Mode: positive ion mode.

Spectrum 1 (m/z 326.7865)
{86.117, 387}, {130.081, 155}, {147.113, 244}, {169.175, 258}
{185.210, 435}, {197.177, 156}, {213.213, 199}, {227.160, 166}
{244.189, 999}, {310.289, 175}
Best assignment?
No confident match or formula. Elutes at 148 s.

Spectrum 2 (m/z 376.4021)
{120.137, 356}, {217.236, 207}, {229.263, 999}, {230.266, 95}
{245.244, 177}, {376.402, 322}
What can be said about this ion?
No annotation. Elutes at 153 s.

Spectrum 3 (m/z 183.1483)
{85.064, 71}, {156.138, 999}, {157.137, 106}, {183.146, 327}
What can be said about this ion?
C10H19N2O+; most likely C10H18N2O as [M+H]+. No structure assigned. Elutes at 167 s.
Annotated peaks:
85.064 C5H9O+ (C5H10N2 lost)
156.138 C9H18NO+ (HCN lost)

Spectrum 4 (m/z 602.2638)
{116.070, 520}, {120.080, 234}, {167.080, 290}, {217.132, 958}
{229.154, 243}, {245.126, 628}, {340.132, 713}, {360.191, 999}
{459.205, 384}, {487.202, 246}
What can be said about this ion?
C29H40N5O7S+; most likely C29H39N5O7S as [M+H]+. No structure assigned. Elutes at 170 s.
Ranked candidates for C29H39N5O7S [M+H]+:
CSCCC(NC(=O)C1CCC(=O)N1)C(=O)N1CCCC1C(=O)NC(Cc1ccccc1)C(=O)N1CCCC1C(=O)O (in silico), p=22%
other, p=78%
Annotated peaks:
116.070 C5H10NO2+
120.080 C8H10N+
167.080 C8H11N2O2+
217.132 C13H17N2O+
229.154 C11H21N2O3+
340.132 C15H22N3O4S+

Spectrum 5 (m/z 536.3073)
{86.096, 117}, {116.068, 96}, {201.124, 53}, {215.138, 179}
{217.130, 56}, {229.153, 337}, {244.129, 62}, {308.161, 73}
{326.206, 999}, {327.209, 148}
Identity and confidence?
C26H42N5O7+; most likely C26H41N5O7 as [M+H]+. No structure assigned. Likely class: Polypeptides. Elutes at 171 s.
Ranked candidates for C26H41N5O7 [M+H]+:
CCC(C)C(NC(=O)C1CCCN1C(=O)C1CCCN1C(=O)C(NC(=O)C1CCC(=O)N1)C(C)C)C(=O)O (in silico), p=10%
CC(C)CC(NC(=O)C1CCCN1C(=O)C1CCCN1C(=O)C(NC(=O)C1CCC(=O)N1)C(C)C)C(=O)O (in silico), p=6%
other, p=84%
Annotated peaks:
86.096 C5H12N+
201.124 C9H17N2O3+
215.138 C10H19N2O3+
217.130 C8H17N4O3+
244.129 C10H18N3O4+
326.206 C16H28N3O4+

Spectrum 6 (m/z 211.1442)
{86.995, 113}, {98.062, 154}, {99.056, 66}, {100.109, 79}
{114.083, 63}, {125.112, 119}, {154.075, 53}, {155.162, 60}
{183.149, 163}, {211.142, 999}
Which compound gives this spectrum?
Not annotated. Elutes at 330 s.

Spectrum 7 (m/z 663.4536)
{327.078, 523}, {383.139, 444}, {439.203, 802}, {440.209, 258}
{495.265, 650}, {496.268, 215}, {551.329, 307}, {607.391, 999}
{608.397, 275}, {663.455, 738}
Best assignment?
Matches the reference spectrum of Tris(2,4-di-tert-butylphenyl)phosphate. Formula C42H63O4P, ion [M+H]+, structure CC(C)(C)c1ccc(OP(=O)(Oc2ccc(C(C)(C)C)cc2C(C)(C)C)Oc2ccc(C(C)(C)C)cc2C(C)(C)C)c(C(C)(C)C)c1. Stereochemistry is not determined. (Organic acids and derivatives > Organic phosphoric acids and derivatives). Elutes at 522 s.
Annotated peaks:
383.139 C22H24O4P+
439.203 C26H32O4P+
495.265 C30H40O4P+
551.329 C34H48O4P+
607.391 C38H56O4P+ (C4H8 lost)
663.455 precursor

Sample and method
Mass spectrometer: maXis
Run type: blank
Method: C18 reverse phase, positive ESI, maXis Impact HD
Study: HMP cultures full set
MassIVE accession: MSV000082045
